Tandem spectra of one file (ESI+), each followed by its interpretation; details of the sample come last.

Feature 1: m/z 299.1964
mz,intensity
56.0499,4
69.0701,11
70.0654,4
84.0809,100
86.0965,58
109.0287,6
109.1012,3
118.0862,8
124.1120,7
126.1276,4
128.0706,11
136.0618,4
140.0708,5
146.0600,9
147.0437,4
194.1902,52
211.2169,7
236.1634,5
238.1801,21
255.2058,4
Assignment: Ion formula probably C15H27N2O4+. tR 3.7 min.
Annotated peaks: 255.2058: C14H27N2O2+ (CO2 lost); 238.1801: C14H24NO2+ (CH3NO2 lost); 236.1634: C14H22NO2+ (CH5NO2 lost); 211.2169: C13H27N2+ (C2O4 lost); 194.1902: C13H24N+ (C2H3NO4 lost); 147.0437: C9H7O2+ (C6H20N2O2 lost); 146.0600: C9H8NO+ (C6H19NO3 lost); 140.0708: C7H10NO2+ (C8H17NO2 lost); 128.0706: C6H10NO2+ (C9H17NO2 lost); 124.1120: C8H14N+ (C7H13NO4 lost); 118.0862: C5H12NO2+ (C10H15NO2 lost); 109.0287: C6H5O2+ (C9H22N2O2 lost); 86.0965: C5H12N+; 84.0809: C5H10N+; 69.0701: C5H9+; 56.0499: C3H6N+

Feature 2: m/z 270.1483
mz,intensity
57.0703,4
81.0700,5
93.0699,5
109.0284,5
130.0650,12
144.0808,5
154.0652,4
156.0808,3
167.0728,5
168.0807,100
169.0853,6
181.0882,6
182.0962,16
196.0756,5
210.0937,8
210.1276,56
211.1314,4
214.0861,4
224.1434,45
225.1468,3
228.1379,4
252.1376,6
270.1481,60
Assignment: Composition C17H20NO2+; not identified further. tR 3.7 min.
Annotated peaks: 270.1481: C17H20NO2+ precursor; 252.1376: C17H18NO+ (H2O lost); 224.1434: C16H18N+ (CH2O2 lost); 214.0861: C13H12NO2+ (C4H8 lost); 210.1276: C15H16N+ (C2H4O2 lost); 196.0756: C13H10NO+ (C4H10O lost); 182.0962: C13H12N+ (C4H8O2 lost); 168.0807: C12H10N+ (C5H10O2 lost); 154.0652: C11H8N+ (C6H12O2 lost); 144.0808: C10H10N+ (C7H10O2 lost); 130.0650: C9H8N+ (C8H12O2 lost); 109.0284: C6H5O2+ (C11H15N lost); 93.0699: C7H9+ (C10H11NO2 lost); 81.0700: C6H9+ (C11H11NO2 lost); 57.0703: C4H9+

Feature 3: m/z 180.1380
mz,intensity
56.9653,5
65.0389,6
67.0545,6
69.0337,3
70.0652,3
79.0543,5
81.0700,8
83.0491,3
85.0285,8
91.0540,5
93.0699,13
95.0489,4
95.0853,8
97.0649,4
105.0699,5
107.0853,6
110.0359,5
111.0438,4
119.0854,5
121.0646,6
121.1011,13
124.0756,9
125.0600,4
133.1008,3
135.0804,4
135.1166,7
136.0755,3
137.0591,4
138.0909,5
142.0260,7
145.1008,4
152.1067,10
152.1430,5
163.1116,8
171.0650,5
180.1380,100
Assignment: Composition C11H18NO+; not identified further. tR 3.7 min.
Annotated peaks: 180.1380: C11H18NO+ precursor; 163.1116: C11H15O+ (NH3 lost); 152.1430: C10H18N+ (CO lost); 152.1067: C9H14NO+ (C2H4 lost); 145.1008: C11H13+ (H2O + NH3 lost); 138.0909: C8H12NO+ (C3H6 lost); 136.0755: C8H10NO+ (C3H8 lost); 135.1166: C10H15+ (CH3NO lost); 135.0804: C9H11O+ (C2H7N lost); 133.1008: C10H13+ (CH5NO lost); 124.0756: C7H10NO+ (C4H8 lost); 121.1011: C9H13+ (C2H5NO lost); 121.0646: C8H9O+ (C3H9N lost); 119.0854: C9H11+ (C2H7NO lost); 107.0853: C8H11+ (C3H7NO lost); 105.0699: C8H9+ (C3H9NO lost); 97.0649: C6H9O+ (C5H9N lost); 95.0853: C7H11+ (C4H7NO lost); 95.0489: C6H7O+ (C5H11N lost); 93.0699: C7H9+ (C4H9NO lost); 91.0540: C7H7+ (C4H11NO lost); 83.0491: C5H7O+ (C6H11N lost); 81.0700: C6H9+ (C5H9NO lost); 79.0543: C6H7+ (C5H11NO lost); 70.0652: C4H8N+ (C7H10O lost); 69.0337: C4H5O+ (C7H13N lost); 67.0545: C5H7+ (C6H11NO lost); 65.0389: C5H5+ (C6H13NO lost)

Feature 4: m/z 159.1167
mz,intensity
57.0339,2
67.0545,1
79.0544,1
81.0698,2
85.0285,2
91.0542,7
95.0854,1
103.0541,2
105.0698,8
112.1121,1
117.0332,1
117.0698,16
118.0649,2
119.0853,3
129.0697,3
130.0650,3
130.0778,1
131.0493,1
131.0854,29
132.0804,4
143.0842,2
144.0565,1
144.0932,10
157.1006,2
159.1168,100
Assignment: Composition C12H15+; not identified further. Possibly formed in the source. tR 3.7 min.
Annotated peaks: 159.1168: C12H15+ precursor; 144.0932: C11H12+•; 131.0854: C10H11+ (C2H4 lost); 129.0697: C10H9+ (C2H6 lost); 119.0853: C9H11+ (C3H4 lost); 117.0698: C9H9+ (C3H6 lost); 105.0698: C8H9+ (C4H6 lost); 103.0541: C8H7+ (C4H8 lost); 91.0542: C7H7+ (C5H8 lost); 81.0698: C6H9+ (C6H6 lost)

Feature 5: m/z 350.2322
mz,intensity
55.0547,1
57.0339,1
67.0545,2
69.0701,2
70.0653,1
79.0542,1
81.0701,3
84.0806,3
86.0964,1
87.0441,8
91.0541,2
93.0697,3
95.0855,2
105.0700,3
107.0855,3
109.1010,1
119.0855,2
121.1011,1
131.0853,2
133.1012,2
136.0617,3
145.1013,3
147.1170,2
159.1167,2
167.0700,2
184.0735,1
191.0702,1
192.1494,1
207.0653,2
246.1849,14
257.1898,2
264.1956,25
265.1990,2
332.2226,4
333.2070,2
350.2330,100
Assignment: Composition C20H32NO4+; not identified further. tR 3.7 min.
Annotated peaks: 350.2330: C20H32NO4+ precursor; 333.2070: C20H29O4+ (NH3 lost); 332.2226: C20H30NO3+ (H2O lost); 264.1956: C16H26NO2+ (C4H6O2 lost); 257.1898: C18H25O+ (C2H7NO3 lost); 246.1849: C16H24NO+ (C4H8O3 lost); 207.0653: C11H11O4+ (C9H21N lost); 191.0702: C11H11O3+ (C9H21NO lost); 167.0700: C9H11O3+ (C11H21NO lost); 159.1167: C12H15+ (C8H17NO4 lost); 147.1170: C11H15+; 145.1013: C11H13+; 133.1012: C10H13+; 131.0853: C10H11+; 121.1011: C9H13+; 119.0855: C9H11+; 109.1010: C8H13+; 107.0855: C8H11+; 105.0700: C8H9+; 95.0855: C7H11+; 93.0697: C7H9+; 91.0541: C7H7+; 87.0441: C4H7O2+; 86.0964: C5H12N+; 84.0806: C5H10N+; 81.0701: C6H9+; 79.0542: C6H7+; 70.0653: C4H8N+; 69.0701: C5H9+; 67.0545: C5H7+; 57.0339: C3H5O+; 55.0547: C4H7+

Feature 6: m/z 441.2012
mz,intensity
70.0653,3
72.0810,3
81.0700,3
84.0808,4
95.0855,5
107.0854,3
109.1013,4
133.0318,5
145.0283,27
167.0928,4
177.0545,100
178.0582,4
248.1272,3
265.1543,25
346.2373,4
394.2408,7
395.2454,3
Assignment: [M+H]+ of C24H28N2O6: Diferuloyl putrescine, COc1cc(C=CC(=O)NCCCCNC(=O)C=Cc2ccc(O)c(OC)c2)ccc1O. Class: Cinnamic acids and derivatives. tR 3.7 min.
Possible structures for C24H28N2O6 [M+H]+ (probability): Diferuloyl putrescine, COc1cc(C=CC(=O)NCCCCNC(=O)C=Cc2ccc(O)c(OC)c2)ccc1O 91%; other 9%
Annotated peaks: 265.1543: C14H21N2O3+ (piece *NCCCCNC(=O)C=Cc1ccc(O)c(OC)c1); 177.0545: C10H9O3+ feruloyl acylium; 145.0283: C9H5O2+; 95.0855: C7H11+; 84.0808: C5H10N+

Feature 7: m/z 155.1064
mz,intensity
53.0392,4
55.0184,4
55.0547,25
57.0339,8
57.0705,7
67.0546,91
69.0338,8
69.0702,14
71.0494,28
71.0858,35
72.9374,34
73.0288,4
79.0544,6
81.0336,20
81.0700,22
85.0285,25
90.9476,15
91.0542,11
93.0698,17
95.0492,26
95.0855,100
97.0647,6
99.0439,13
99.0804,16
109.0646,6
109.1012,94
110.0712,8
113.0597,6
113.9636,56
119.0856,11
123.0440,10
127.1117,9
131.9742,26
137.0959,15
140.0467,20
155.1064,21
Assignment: Composition C9H15O2+; not identified further. tR 3.7 min.
Possible structures (probability): 5-pentyl-3H-furan-2-one, CCCCCC1=CCC(=O)O1 as [M+H]+ 10%; 4-oxononanoic acid, CCCCCC(=O)CCC(=O)O as [M+H-H2O]+ 6%; other 84%
Annotated peaks: 155.1064: C9H15O2+ precursor; 137.0959: C9H13O+ (H2O lost); 127.1117: C8H15O+ (CO lost); 119.0856: C9H11+ (2 H2O lost); 113.0597: C6H9O2+ (C3H6 lost); 109.1012: C8H13+ (CH2O2 lost); 109.0646: C7H9O+ (C2H6O lost); 99.0804: C6H11O+ (C3H4O lost); 99.0439: C5H7O2+ (C4H8 lost); 97.0647: C6H9O+ (C3H6O lost); 95.0855: C7H11+ (C2H4O2 lost); 95.0492: C6H7O+ (C3H8O lost); 93.0698: C7H9+ (C2H6O2 lost); 91.0542: C7H7+ (C2H8O2 lost); 85.0285: C4H5O2+ (C5H10 lost); 81.0700: C6H9+ (C3H6O2 lost); 81.0336: C5H5O+ (C4H10O lost); 79.0544: C6H7+ (C3H8O2 lost); 73.0288: C3H5O2+ (C6H10 lost); 71.0858: C5H11+ (C4H4O2 lost); 71.0494: C4H7O+ (C5H8O lost); 69.0702: C5H9+ (C4H6O2 lost); 69.0338: C4H5O+ (C5H10O lost); 67.0546: C5H7+ (C4H8O2 lost); 57.0705: C4H9+ (C5H6O2 lost); 57.0339: C3H5O+ (C6H10O lost); 55.0547: C4H7+ (C5H8O2 lost); 55.0184: C3H3O+ (C6H12O lost); 53.0392: C4H5+ (C5H10O2 lost)

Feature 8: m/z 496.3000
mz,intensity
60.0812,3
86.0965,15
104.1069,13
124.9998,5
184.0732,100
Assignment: [M+H]+ of PC 15:0, C23H46NO8P. tR 3.7 min.
Annotated peaks: 184.0732: C5H15NO4P+; 124.9998: C2H6O4P+; 104.1069: C5H14NO+; 86.0965: C5H12N+

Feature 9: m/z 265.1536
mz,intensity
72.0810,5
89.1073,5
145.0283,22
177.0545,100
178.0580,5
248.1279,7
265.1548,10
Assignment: Feruloylputrescine, C14H20N2O3, [M+H]+, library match (level 2). SMILES COc1cc(C=CC(=O)NCCCCN)ccc1O. Belongs to Phenylpropanoids and polyketides / Cinnamic acids and derivatives. Co-elutes with scan 6, which gives this ion as a fragment: possibly formed in the source. tR 3.8 min.
Annotated peaks: 265.1548: C14H21N2O3+ precursor; 248.1279: C14H18NO3+ (NH3 lost); 177.0545: C10H9O3+ feruloyl acylium; 145.0283: C9H5O2+ (C5H16N2O lost); 89.1073: C4H13N2+ (piece *NCCCCN); 72.0810: C4H10N+ (piece *CCCCN)

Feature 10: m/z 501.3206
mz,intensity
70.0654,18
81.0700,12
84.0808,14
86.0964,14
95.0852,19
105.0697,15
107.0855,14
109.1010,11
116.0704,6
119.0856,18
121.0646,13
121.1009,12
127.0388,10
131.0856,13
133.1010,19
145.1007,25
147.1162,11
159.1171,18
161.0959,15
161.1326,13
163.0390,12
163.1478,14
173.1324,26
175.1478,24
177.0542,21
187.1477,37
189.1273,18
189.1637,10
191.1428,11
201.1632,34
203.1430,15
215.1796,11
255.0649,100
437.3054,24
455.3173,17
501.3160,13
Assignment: Level 4: C30H45O6+. tR 3.8 min.
Annotated peaks: 501.3160: C30H45O6+ precursor; 455.3173: C29H43O4+ (CH2O2 lost); 437.3054: C29H41O3+ (CH2O2 + H2O lost); 255.0649: C15H11O4+; 215.1796: C16H23+; 203.1430: C14H19O+; 201.1632: C15H21+; 191.1428: C13H19O+; 189.1637: C14H21+; 189.1273: C13H17O+; 187.1477: C14H19+; 177.0542: C10H9O3+; 175.1478: C13H19+; 173.1324: C13H17+; 163.1478: C12H19+; 163.0390: C9H7O3+; 161.1326: C12H17+; 161.0959: C11H13O+; 159.1171: C12H15+; 147.1162: C11H15+; 145.1007: C11H13+; 133.1010: C10H13+; 131.0856: C10H11+; 127.0388: C6H7O3+; 121.1009: C9H13+; 121.0646: C8H9O+; 119.0856: C9H11+; 109.1010: C8H13+; 107.0855: C8H11+; 105.0697: C8H9+; 95.0852: C7H11+; 81.0700: C6H9+

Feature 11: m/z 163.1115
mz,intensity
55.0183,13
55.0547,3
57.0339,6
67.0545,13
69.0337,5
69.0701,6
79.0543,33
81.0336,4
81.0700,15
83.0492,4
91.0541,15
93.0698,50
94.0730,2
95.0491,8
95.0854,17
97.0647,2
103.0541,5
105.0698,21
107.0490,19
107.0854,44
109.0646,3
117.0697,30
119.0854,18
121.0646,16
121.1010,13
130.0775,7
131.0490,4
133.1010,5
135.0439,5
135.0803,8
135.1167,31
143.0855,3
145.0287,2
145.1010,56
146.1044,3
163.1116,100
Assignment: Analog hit: Dihydrojasmonic Acid | CCCCCC1C(=O)CCC1CC(=O)O | [M+H-2H2O]+ | delta -14.0157 | -CH2. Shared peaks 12, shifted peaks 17. Ion formula C11H15O+. The link is tentative. tR 3.9 min.
Annotated peaks: 163.1116: C11H15O+ precursor; 145.1010: C11H13+ (H2O lost); 135.1167: C10H15+ (CO lost); 135.0803: C9H11O+ (C2H4 lost); 133.1010: C10H13+ (CH2O lost); 130.0775: C10H10+•; 121.1010: C9H13+ (C2H2O lost); 121.0646: C8H9O+ (C3H6 lost); 119.0854: C9H11+ (C2H4O lost); 117.0697: C9H9+ (C2H6O lost); 109.0646: C7H9O+ (C4H6 lost); 107.0854: C8H11+ (C3H4O lost); 107.0490: C7H7O+ (C4H8 lost); 105.0698: C8H9+ (C3H6O lost); 103.0541: C8H7+ (C3H8O lost); 97.0647: C6H9O+ (C5H6 lost); 95.0854: C7H11+ (C4H4O lost); 95.0491: C6H7O+ (C5H8 lost); 93.0698: C7H9+ (C4H6O lost); 91.0541: C7H7+ (C4H8O lost); 83.0492: C5H7O+ (C6H8 lost); 81.0700: C6H9+ (C5H6O lost); 81.0336: C5H5O+ (C6H10 lost); 79.0543: C6H7+ (C5H8O lost); 69.0701: C5H9+ (C6H6O lost); 69.0337: C4H5O+ (C7H10 lost); 67.0545: C5H7+ (C6H8O lost); 57.0339: C3H5O+ (C8H10 lost); 55.0547: C4H7+ (C7H8O lost); 55.0183: C3H3O+ (C8H12 lost)

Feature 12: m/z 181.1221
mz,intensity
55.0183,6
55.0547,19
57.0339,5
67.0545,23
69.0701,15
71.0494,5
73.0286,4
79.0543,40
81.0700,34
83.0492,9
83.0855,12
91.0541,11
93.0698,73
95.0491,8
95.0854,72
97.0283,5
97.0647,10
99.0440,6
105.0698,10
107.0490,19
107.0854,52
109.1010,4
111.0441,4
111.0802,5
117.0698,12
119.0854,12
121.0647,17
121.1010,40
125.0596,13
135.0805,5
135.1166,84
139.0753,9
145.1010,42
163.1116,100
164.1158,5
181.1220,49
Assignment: C11H17O2+; most likely C11H16O2 as [M+H]+. No structure assigned. tR 3.9 min.
Annotated peaks: 181.1220: C11H17O2+ precursor; 163.1116: C11H15O+ (H2O lost); 145.1010: C11H13+ (2 H2O lost); 139.0753: C8H11O2+ (C3H6 lost); 135.1166: C10H15+ (CH2O2 lost); 135.0805: C9H11O+ (C2H6O lost); 125.0596: C7H9O2+ (C4H8 lost); 121.1010: C9H13+ (C2H4O2 lost); 121.0647: C8H9O+ (C3H8O lost); 119.0854: C9H11+ (C2H6O2 lost); 117.0698: C9H9+ (C2H8O2 lost); 111.0802: C7H11O+ (C4H6O lost); 111.0441: C6H7O2+ (C5H10 lost); 109.1010: C8H13+ (C3H4O2 lost); 107.0854: C8H11+ (C3H6O2 lost); 107.0490: C7H7O+ (C4H10O lost); 105.0698: C8H9+ (C3H8O2 lost); 99.0440: C5H7O2+ (C6H10 lost); 97.0647: C6H9O+ (C5H8O lost); 97.0283: C5H5O2+ (C6H12 lost); 95.0854: C7H11+ (C4H6O2 lost); 95.0491: C6H7O+ (C5H10O lost); 93.0698: C7H9+ (C4H8O2 lost); 91.0541: C7H7+ (C4H10O2 lost); 83.0855: C6H11+ (C5H6O2 lost); 83.0492: C5H7O+ (C6H10O lost); 81.0700: C6H9+ (C5H8O2 lost); 79.0543: C6H7+ (C5H10O2 lost); 73.0286: C3H5O2+ (C8H12 lost); 71.0494: C4H7O+ (C7H10O lost); 69.0701: C5H9+ (C6H8O2 lost); 67.0545: C5H7+ (C6H10O2 lost); 57.0339: C3H5O+ (C8H12O lost); 55.0547: C4H7+ (C7H10O2 lost); 55.0183: C3H3O+ (C8H14O lost)

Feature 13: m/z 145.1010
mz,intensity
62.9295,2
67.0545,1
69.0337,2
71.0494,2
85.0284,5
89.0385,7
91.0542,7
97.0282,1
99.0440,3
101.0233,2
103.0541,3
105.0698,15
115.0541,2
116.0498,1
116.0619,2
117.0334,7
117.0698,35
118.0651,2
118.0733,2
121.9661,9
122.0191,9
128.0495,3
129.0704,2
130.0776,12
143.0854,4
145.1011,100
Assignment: Composition C11H13+; not identified further. tR 3.9 min.
Annotated peaks: 145.1011: C11H13+ precursor; 130.0776: C10H10+•; 129.0704: C10H9+ (CH4 lost); 117.0698: C9H9+ (C2H4 lost); 115.0541: C9H7+ (C2H6 lost); 105.0698: C8H9+ (C3H4 lost); 103.0541: C8H7+ (C3H6 lost); 91.0542: C7H7+ (C4H6 lost); 89.0385: C7H5+ (C4H8 lost); 67.0545: C5H7+ (C6H6 lost)

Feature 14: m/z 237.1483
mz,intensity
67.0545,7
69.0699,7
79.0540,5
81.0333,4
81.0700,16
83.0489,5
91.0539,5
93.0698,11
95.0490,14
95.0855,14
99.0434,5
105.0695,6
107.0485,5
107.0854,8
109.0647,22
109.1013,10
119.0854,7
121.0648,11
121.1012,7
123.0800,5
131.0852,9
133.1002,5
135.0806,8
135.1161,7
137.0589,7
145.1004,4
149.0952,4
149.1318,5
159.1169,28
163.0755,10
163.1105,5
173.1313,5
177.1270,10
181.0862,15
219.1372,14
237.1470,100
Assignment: C14H21O3+; most likely C14H20O3 as [M+H]+. No structure assigned. tR 3.9 min.
Annotated peaks: 237.1470: C14H21O3+ precursor; 219.1372: C14H19O2+ (H2O lost); 181.0862: C10H13O3+ (C4H8 lost); 177.1270: C12H17O+ (C2H4O2 lost); 163.0755: C10H11O2+ (C4H10O lost); 159.1169: C12H15+ (C2H6O3 lost); 149.1318: C11H17+ (C3H4O3 lost); 149.0952: C10H13O+ (C4H8O2 lost); 145.1004: C11H13+ (C3H8O3 lost); 137.0589: C8H9O2+ (C6H12O lost); 135.1161: C10H15+ (C4H6O3 lost); 135.0806: C9H11O+ (C5H10O2 lost); 133.1002: C10H13+ (C4H8O3 lost); 131.0852: C10H11+ (C4H10O3 lost); 123.0800: C8H11O+ (C6H10O2 lost); 121.1012: C9H13+ (C5H8O3 lost); 121.0648: C8H9O+ (C6H12O2 lost); 119.0854: C9H11+ (C5H10O3 lost); 109.1013: C8H13+ (C6H8O3 lost); 109.0647: C7H9O+ (C7H12O2 lost); 107.0854: C8H11+ (C6H10O3 lost); 107.0485: C7H7O+ (C7H14O2 lost); 105.0695: C8H9+ (C6H12O3 lost); 99.0434: C5H7O2+ (C9H14O lost); 95.0855: C7H11+ (C7H10O3 lost); 95.0490: C6H7O+ (C8H14O2 lost); 93.0698: C7H9+ (C7H12O3 lost); 91.0539: C7H7+ (C7H14O3 lost); 83.0489: C5H7O+ (C9H14O2 lost); 81.0700: C6H9+ (C8H12O3 lost); 81.0333: C5H5O+ (C9H16O2 lost); 79.0540: C6H7+ (C8H14O3 lost); 69.0699: C5H9+ (C9H12O3 lost); 67.0545: C5H7+ (C9H14O3 lost)

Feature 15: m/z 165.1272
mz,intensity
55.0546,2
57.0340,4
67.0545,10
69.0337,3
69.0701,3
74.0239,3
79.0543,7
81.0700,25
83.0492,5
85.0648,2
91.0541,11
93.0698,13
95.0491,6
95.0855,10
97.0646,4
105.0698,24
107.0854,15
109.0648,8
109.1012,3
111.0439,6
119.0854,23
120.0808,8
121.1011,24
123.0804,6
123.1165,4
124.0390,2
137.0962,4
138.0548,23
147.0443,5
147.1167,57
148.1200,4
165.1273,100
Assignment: The ion is best explained as C11H17O+. tR 4.0 min.
Annotated peaks: 165.1273: C11H17O+ precursor; 147.1167: C11H15+ (H2O lost); 137.0962: C9H13O+ (C2H4 lost); 123.1165: C9H15+ (C2H2O lost); 123.0804: C8H11O+ (C3H6 lost); 121.1011: C9H13+ (C2H4O lost); 119.0854: C9H11+ (C2H6O lost); 109.1012: C8H13+ (C3H4O lost); 109.0648: C7H9O+ (C4H8 lost); 107.0854: C8H11+ (C3H6O lost); 105.0698: C8H9+ (C3H8O lost); 97.0646: C6H9O+ (C5H8 lost); 95.0855: C7H11+ (C4H6O lost); 95.0491: C6H7O+ (C5H10 lost); 93.0698: C7H9+ (C4H8O lost); 91.0541: C7H7+ (C4H10O lost); 83.0492: C5H7O+ (C6H10 lost); 81.0700: C6H9+ (C5H8O lost); 79.0543: C6H7+ (C5H10O lost); 69.0701: C5H9+ (C6H8O lost); 69.0337: C4H5O+ (C7H12 lost); 67.0545: C5H7+ (C6H10O lost); 57.0340: C3H5O+ (C8H12 lost)

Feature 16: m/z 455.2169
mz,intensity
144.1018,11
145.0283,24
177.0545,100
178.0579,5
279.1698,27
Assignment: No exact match. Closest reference: Diferuloyl putrescine, COc1cc(C=CC(=O)NCCCCNC(=O)C=Cc2ccc(O)c(OC)c2)ccc1O ([M+H]+ 441.2020), shifted by +14.0157 (+CH2). 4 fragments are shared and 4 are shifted. Formula C25H30N2O6, [M+H]+. Likely change: one more CH2 (methylated form or homolog). The formula is firmer than the structure. tR 4.0 min.
Annotated peaks: 279.1698: C15H23N2O3+ (C10H8O3 lost); 177.0545: C10H9O3+; 145.0283: C9H5O2+

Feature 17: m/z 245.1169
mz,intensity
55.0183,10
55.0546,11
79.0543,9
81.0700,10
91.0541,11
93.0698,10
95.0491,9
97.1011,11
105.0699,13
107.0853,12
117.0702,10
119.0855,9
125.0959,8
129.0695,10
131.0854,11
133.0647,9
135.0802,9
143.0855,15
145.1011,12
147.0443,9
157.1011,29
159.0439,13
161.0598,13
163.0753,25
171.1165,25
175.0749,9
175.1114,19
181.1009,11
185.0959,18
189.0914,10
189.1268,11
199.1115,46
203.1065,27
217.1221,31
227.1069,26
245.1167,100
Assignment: Formula only (level 4): ion C15H17O3+; adduct uncertain. tR 4.0 min.
Annotated peaks: 245.1167: C15H17O3+ precursor; 227.1069: C15H15O2+ (H2O lost); 217.1221: C14H17O2+ (CO lost); 203.1065: C13H15O2+ (C2H2O lost); 199.1115: C14H15O+ (CH2O2 lost); 189.1268: C13H17O+ (C2O2 lost); 189.0914: C12H13O2+ (C3H4O lost); 185.0959: C13H13O+ (C2H4O2 lost); 181.1009: C14H13+ (CH2O2 + H2O lost); 175.1114: C12H15O+ (C3H2O2 lost); 175.0749: C11H11O2+ (C4H6O lost); 171.1165: C13H15+ (C2H2O3 lost); 163.0753: C10H11O2+ (C5H6O lost); 161.0598: C10H9O2+ (C5H8O lost); 159.0439: C10H7O2+ (C5H10O lost); 157.1011: C12H13+ (C3H4O3 lost); 147.0443: C9H7O2+ (C6H10O lost); 145.1011: C11H13+ (C4H4O3 lost); 143.0855: C11H11+ (C4H6O3 lost); 135.0802: C9H11O+ (C6H6O2 lost); 133.0647: C9H9O+ (C6H8O2 lost); 131.0854: C10H11+ (C5H6O3 lost); 129.0695: C10H9+ (C5H8O3 lost); 125.0959: C8H13O+ (C7H4O2 lost); 119.0855: C9H11+ (C6H6O3 lost); 117.0702: C9H9+ (C6H8O3 lost); 107.0853: C8H11+ (C7H6O3 lost); 105.0699: C8H9+ (C7H8O3 lost); 97.1011: C7H13+ (C8H4O3 lost); 95.0491: C6H7O+ (C9H10O2 lost); 93.0698: C7H9+ (C8H8O3 lost); 91.0541: C7H7+ (C8H10O3 lost); 81.0700: C6H9+ (C9H8O3 lost); 79.0543: C6H7+ (C9H10O3 lost); 55.0546: C4H7+ (C11H10O3 lost); 55.0183: C3H3O+ (C12H14O2 lost)

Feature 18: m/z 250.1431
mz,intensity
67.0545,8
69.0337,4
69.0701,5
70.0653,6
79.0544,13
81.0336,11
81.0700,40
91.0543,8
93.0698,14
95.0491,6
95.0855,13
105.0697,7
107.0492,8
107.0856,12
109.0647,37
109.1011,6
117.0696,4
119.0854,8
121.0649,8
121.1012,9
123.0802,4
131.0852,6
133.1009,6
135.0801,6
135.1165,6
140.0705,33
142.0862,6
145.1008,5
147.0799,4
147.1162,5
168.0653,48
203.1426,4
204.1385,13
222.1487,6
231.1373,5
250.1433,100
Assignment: Composition C14H20NO3+; not identified further. tR 4.0 min.
Annotated peaks: 250.1433: C14H20NO3+ precursor; 222.1487: C13H20NO2+ (CO lost); 204.1385: C13H18NO+ (CH2O2 lost); 168.0653: C8H10NO3+ (C6H10 lost); 147.1162: C11H15+ (C3H5NO3 lost); 147.0799: C10H11O+ (C4H9NO2 lost); 145.1008: C11H13+ (C3H7NO3 lost); 142.0862: C7H12NO2+ (C7H8O lost); 140.0705: C7H10NO2+ (C7H10O lost); 135.1165: C10H15+ (C4H5NO3 lost); 135.0801: C9H11O+ (C5H9NO2 lost); 133.1009: C10H13+ (C4H7NO3 lost); 131.0852: C10H11+ (C4H9NO3 lost); 123.0802: C8H11O+ (C6H9NO2 lost); 121.1012: C9H13+ (C5H7NO3 lost); 121.0649: C8H9O+ (C6H11NO2 lost); 119.0854: C9H11+ (C5H9NO3 lost); 117.0696: C9H9+ (C5H11NO3 lost); 109.1011: C8H13+ (C6H7NO3 lost); 109.0647: C7H9O+ (C7H11NO2 lost); 107.0856: C8H11+ (C6H9NO3 lost); 107.0492: C7H7O+ (C7H13NO2 lost); 105.0697: C8H9+ (C6H11NO3 lost); 95.0855: C7H11+ (C7H9NO3 lost); 95.0491: C6H7O+ (C8H13NO2 lost); 93.0698: C7H9+ (C7H11NO3 lost); 91.0543: C7H7+ (C7H13NO3 lost); 81.0700: C6H9+ (C8H11NO3 lost); 81.0336: C5H5O+ (C9H15NO2 lost); 79.0544: C6H7+ (C8H13NO3 lost); 70.0653: C4H8N+ (C10H12O3 lost); 69.0701: C5H9+ (C9H11NO3 lost); 69.0337: C4H5O+ (C10H15NO2 lost); 67.0545: C5H7+ (C9H13NO3 lost)

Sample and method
Source given for the study: C57BL/6N
Acquired on: Q Exactive
Preparation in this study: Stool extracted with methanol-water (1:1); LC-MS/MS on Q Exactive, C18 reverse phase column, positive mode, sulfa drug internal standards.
Sample: latitude and longitude as deposited: 42.06 N, 87.67 W; time: post stress; material: control food; method: C18 reverse phase, positive mode, Q Exactive; extract: methanol-water (1:1)
Study: ONR Primary - Stool
MassIVE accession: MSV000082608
